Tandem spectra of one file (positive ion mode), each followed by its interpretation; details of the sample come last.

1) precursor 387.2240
110.0964 = 277 "C7H12N+"
116.0707 = 182 "C5H10NO2+"
127.0867 = 207 "C6H11N2O+"
127.1231 = 300 "C7H15N2+"
129.1022 = 526
155.0815 = 350 "C7H11N2O2+"
155.1179 = 572 "C8H15N2O+"
167.0817 = 150 "C8H11N2O2+"
173.0920 = 156 "C7H13N2O3+"
187.1077 = 733 "C8H15N2O3+"
195.1128 = 155 "C10H15N2O2+ (C7H16N2O4 lost)"
203.1025 = 338 "C8H15N2O4+ (C9H16N2O2 lost)"
212.1397 = 150 "C10H18N3O2+ (C7H13NO4 lost)"
213.1228 = 145 "C10H17N2O3+ (C7H14N2O3 lost)"
215.1388 = 165 "C10H19N2O3+ (C7H12N2O3 lost)"
217.1183 = 784 "C9H17N2O4+ (C8H14N2O2 lost)"
230.1500 = 158 "C10H20N3O3+ (C7H11NO3 lost)"
256.1293 = 278 "C11H18N3O4+ (C6H13NO2 lost)"
274.1397 = 409 "C11H20N3O5+ (C6H11NO lost)"
326.2076 = 743 "C16H28N3O4+ (CH3NO2 lost)"
343.2338 = 999 "C16H31N4O4+ (CO2 lost)"
387.2243 = 490 "C17H31N4O6+ (precursor)"
Identity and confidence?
Ion C17H31N4O6+, likely [M+H]+ of C17H30N4O6; structure open. Eluted at 58 s.

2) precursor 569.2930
127.0867 = 143 "C6H11N2O+"
129.1023 = 52
132.0655 = 141 "C5H10NO3+"
143.0816 = 106 "C6H11N2O2+"
155.0816 = 133 "C7H11N2O2+"
171.0764 = 301 "C7H11N2O3+"
183.1493 = 34
212.1031 = 43 "C9H14N3O3+"
240.1705 = 40
245.1133 = 999 "C10H17N2O5+"
246.1172 = 74
250.1551 = 74 "C13H20N3O2+"
268.1662 = 50 "C13H22N3O3+"
297.1925 = 49 "C14H25N4O3+"
302.1348 = 419 "C12H20N3O6+"
303.1385 = 48
325.1873 = 75
399.2052 = 80
410.2390 = 34
438.2350 = 31
569.2932 = 134 "C25H41N6O9+ (precursor)"
Best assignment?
Ion C25H41N6O9+, likely [M+H]+ of C25H40N6O9; structure open. Eluted at 59 s.

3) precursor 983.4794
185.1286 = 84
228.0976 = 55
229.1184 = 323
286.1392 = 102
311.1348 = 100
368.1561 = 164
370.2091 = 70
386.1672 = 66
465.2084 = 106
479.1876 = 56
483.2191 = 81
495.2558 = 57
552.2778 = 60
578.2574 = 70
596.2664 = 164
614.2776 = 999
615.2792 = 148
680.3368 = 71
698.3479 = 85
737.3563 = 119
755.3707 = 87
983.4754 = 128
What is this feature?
Not annotated. Eluted at 61 s.

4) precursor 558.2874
127.0866 = 88 "C6H11N2O+"
129.1023 = 175
143.0814 = 87 "C6H11N2O2+"
143.1180 = 68 "C7H15N2O+"
155.0815 = 98 "C7H11N2O2+"
169.0971 = 64 "C8H13N2O2+"
171.0764 = 286 "C7H11N2O3+"
218.1135 = 80 "C8H16N3O4+"
226.1186 = 133 "C10H16N3O3+"
242.1136 = 632 "C10H16N3O4+"
285.1559 = 210 "C12H21N4O4+"
299.1350 = 65
313.1507 = 526
315.1663 = 86
370.1732 = 101 "C15H24N5O6+ (C8H16N2O3 lost)"
372.1881 = 183 "C15H26N5O6+ (C8H14N2O3 lost)"
384.2243 = 212
388.1827 = 999 "C15H26N5O7+ (C8H14N2O2 lost)"
389.1858 = 129
412.2188 = 96 "C18H30N5O6+ (C5H10N2O3 lost)"
455.2616 = 104 "C20H35N6O6+ (C3H5NO3 lost)"
513.3140 = 75
Identity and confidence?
Ion C23H40N7O9+, likely [M+H]+ of C23H39N7O9; structure open. Eluted at 65 s.

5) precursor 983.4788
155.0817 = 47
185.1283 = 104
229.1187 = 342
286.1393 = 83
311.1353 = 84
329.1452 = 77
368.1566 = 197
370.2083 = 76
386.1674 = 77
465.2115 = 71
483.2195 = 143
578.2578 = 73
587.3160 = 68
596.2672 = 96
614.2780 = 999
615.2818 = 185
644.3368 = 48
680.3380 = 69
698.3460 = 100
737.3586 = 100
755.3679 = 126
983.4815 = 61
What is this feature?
No confident match or formula. Eluted at 66 s.

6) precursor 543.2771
129.1022 = 49
143.1179 = 37
157.0972 = 58 "C7H13N2O2+"
171.0764 = 134 "C7H11N2O3+"
185.0920 = 123 "C8H13N2O3+"
189.0869 = 739 "C7H13N2O4+"
190.0903 = 36
242.1134 = 479 "C10H16N3O4+"
243.1179 = 30
256.1655 = 94 "C12H22N3O3+"
284.1604 = 435 "C13H22N3O4+"
285.1645 = 27
302.1712 = 28
327.2026 = 999
328.2061 = 105
337.1866 = 31
354.2137 = 51
355.1975 = 543
356.2011 = 55
472.2405 = 35
482.2242 = 26
543.2786 = 114 "C23H39N6O9+ (precursor)"
What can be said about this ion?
Ion C23H39N6O9+, likely [M+H]+ of C23H38N6O9; structure open. Eluted at 67 s.

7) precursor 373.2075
116.0708 = 37
129.1022 = 144
132.0655 = 303 "C5H10NO3+"
132.1018 = 52 "C6H14NO2+"
143.1181 = 56 "C7H15N2O+"
147.0768 = 31
147.1131 = 34
157.0972 = 266 "C7H13N2O2+"
171.0763 = 190 "C7H11N2O3+"
185.0921 = 382 "C8H13N2O3+ (C8H16N2O3 lost)"
185.1652 = 31
189.1233 = 111 "C8H17N2O3+ (C8H12N2O3 lost)"
197.1283 = 44 "C10H17N2O2+ (C6H12N2O4 lost)"
199.1803 = 94 "C11H23N2O+ (C5H6N2O5 lost)"
242.1136 = 72 "C10H16N3O4+ (C6H13NO2 lost)"
242.1500 = 34
260.1243 = 41 "C10H18N3O5+ (C6H11NO lost)"
284.1605 = 32
302.1710 = 999 "C13H24N3O5+ (C3H5NO lost)"
303.1747 = 84
312.1550 = 35
373.2078 = 287 "C16H29N4O6+ (precursor)"
Identity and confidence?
Ion C16H29N4O6+, likely [M+H]+ of C16H28N4O6; structure open. Eluted at 77 s.

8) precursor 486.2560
129.1022 = 264
132.0656 = 183 "C5H10NO3+"
143.1179 = 67 "C7H15N2O+"
147.0763 = 70 "C5H11N2O3+"
157.0972 = 78 "C7H13N2O2+"
171.0765 = 136 "C7H11N2O3+"
185.0921 = 168 "C8H13N2O3+"
226.1184 = 58 "C10H16N3O3+"
242.1136 = 464 "C10H16N3O4+"
245.1134 = 128 "C10H17N2O5+"
256.1657 = 91 "C12H22N3O3+"
284.1606 = 397 "C13H22N3O4+"
317.0587 = 58
327.2028 = 999
328.2062 = 119
333.0531 = 80
355.1647 = 71 "C20H23N2O4+ (CH13N3O4 lost)"
355.1977 = 535 "C16H27N4O5+ (C5H9NO3 lost)"
356.2005 = 78
373.1837 = 123 "C16H27N3O7+•"
415.2188 = 59 "C18H31N4O7+ (C3H5NO lost)"
442.2762 = 70
What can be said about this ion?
Ion C21H36N5O8+, likely [M+H]+ of C21H35N5O8; structure open. Eluted at 85 s.

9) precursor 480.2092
120.0808 = 44
129.1023 = 50
132.0656 = 44 "C5H10NO3+"
143.0816 = 107 "C6H11N2O2+"
166.0864 = 54 "C9H12NO2+"
171.0765 = 508 "C7H11N2O3+"
172.0799 = 26
189.0870 = 40 "C7H13N2O4+"
223.1078 = 99 "C11H15N2O3+"
240.0980 = 28
315.1302 = 22
318.1455 = 20
336.1555 = 999 "C16H22N3O5+ (C5H8N2O3 lost)"
337.1589 = 123
Which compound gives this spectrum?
Ion C21H30N5O8+, likely [M+H]+ of C21H29N5O8; structure open. Eluted at 88 s.
Structure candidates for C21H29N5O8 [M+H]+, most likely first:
  NCC(=O)NC(CO)C(=O)N1CC(O)CC1C(=O)NCC(=O)NC(Cc1ccccc1)C(=O)O (in silico) (0.18)
  something else (0.82)

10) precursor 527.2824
127.0866 = 999 "C6H11N2O+"
129.1022 = 144
155.0815 = 786 "C7H11N2O2+"
171.0763 = 129 "C7H11N2O3+"
187.1075 = 85 "C8H15N2O3+"
229.1183 = 147 "C10H17N2O4+"
242.1133 = 205 "C10H16N3O4+"
268.0793 = 87
268.1294 = 159 "C12H18N3O4+"
268.1415 = 68 "C11H18N5O3+"
299.1348 = 110 "C12H19N4O5+"
325.1511 = 189 "C14H21N4O5+"
333.0543 = 78
368.1929 = 180 "C16H26N5O5+ (C7H13NO3 lost)"
373.2079 = 301 "C16H29N4O6+ (C7H10N2O2 lost)"
378.1777 = 114 "C17H24N5O5+ (C6H15NO3 lost)"
396.1877 = 771 "C17H26N5O6+ (C6H13NO2 lost)"
397.1909 = 94
414.2104 = 338 "C18H30N4O7+•"
470.2604 = 174 "C21H36N5O7+ (C2H3NO lost)"
484.2878 = 92
509.2725 = 94 "C23H37N6O7+ (H2O lost)"
Annotation?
Ion C23H39N6O8+, likely [M+H]+ of C23H38N6O8; structure open. Eluted at 91 s.

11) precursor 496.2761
110.0713 = 78 "C5H8N3+"
127.0866 = 503 "C6H11N2O+"
129.1022 = 93
132.0655 = 133 "C5H10NO3+"
136.0758 = 67 "C8H10NO+"
155.0816 = 999 "C7H11N2O2+"
156.0770 = 73 "C6H10N3O2+"
183.1492 = 310 "C10H19N2O+"
211.1443 = 92 "C11H19N2O2+"
215.1392 = 226 "C10H19N2O3+"
226.1193 = 65 "C10H16N3O3+"
229.1184 = 970 "C10H17N2O4+"
230.1228 = 68
268.1654 = 135 "C13H22N3O3+"
272.1606 = 107 "C12H22N3O4+"
283.1402 = 74 "C12H19N4O4+"
286.1399 = 822 "C12H20N3O5+"
341.1824 = 73 "C15H25N4O5+ (C8H13NO2 lost)"
365.2188 = 83 "C18H29N4O4+ (C5H9NO3 lost)"
409.2082 = 360 "C19H29N4O6+ (C4H9NO lost)"
452.2120 = 117
496.2765 = 315 "C23H38N5O7+ (precursor)"
What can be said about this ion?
Ion C23H38N5O7+, likely [M+H]+ of C23H37N5O7; structure open. Eluted at 91 s.
Structure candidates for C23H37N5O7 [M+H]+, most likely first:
  CC(C)CC(NC(=O)C1CCCN1)C(=O)NCC(=O)N1CCCC1C(=O)N1CC(O)CC1C(=O)O (in silico) (0.08)
  CCC(C)C(NC(=O)C1CCCN1)C(=O)NCC(=O)N1CCCC1C(=O)N1CC(O)CC1C(=O)O (in silico) (0.03)
  something else (0.89)

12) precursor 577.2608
110.0713 = 42 "C5H8N3+"
120.0807 = 100
127.0866 = 38
129.1022 = 136
157.0974 = 91 "C7H13N2O2+"
171.0764 = 180 "C7H11N2O3+"
177.1022 = 53 "C10H13N2O+"
185.0921 = 176 "C8H13N2O3+"
189.0870 = 798 "C7H13N2O4+"
229.1183 = 55 "C10H17N2O4+"
242.1135 = 376 "C10H16N3O4+"
261.1236 = 45 "C14H17N2O3+"
290.1500 = 158 "C15H20N3O3+"
318.1451 = 435 "C16H20N3O4+"
319.1484 = 42
336.1551 = 72 "C16H22N3O5+"
361.1872 = 999
362.1906 = 147
389.1822 = 518
390.1850 = 82
506.2239 = 37
577.2625 = 144 "C26H37N6O9+ (precursor)"
Best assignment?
Ion C26H37N6O9+, likely [M+H]+ of C26H36N6O9; structure open. Eluted at 95 s.

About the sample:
Sample origin: Bacillus sp. OK077
Acquired on: Q Exactive
Method: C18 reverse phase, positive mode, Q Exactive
Medium: R2A
Strain: Bacillus sp. OK077
Extract: methanol-water (1:1)
Material: culture supernatant
Title: Populus trees 153 microbial isolates
Repository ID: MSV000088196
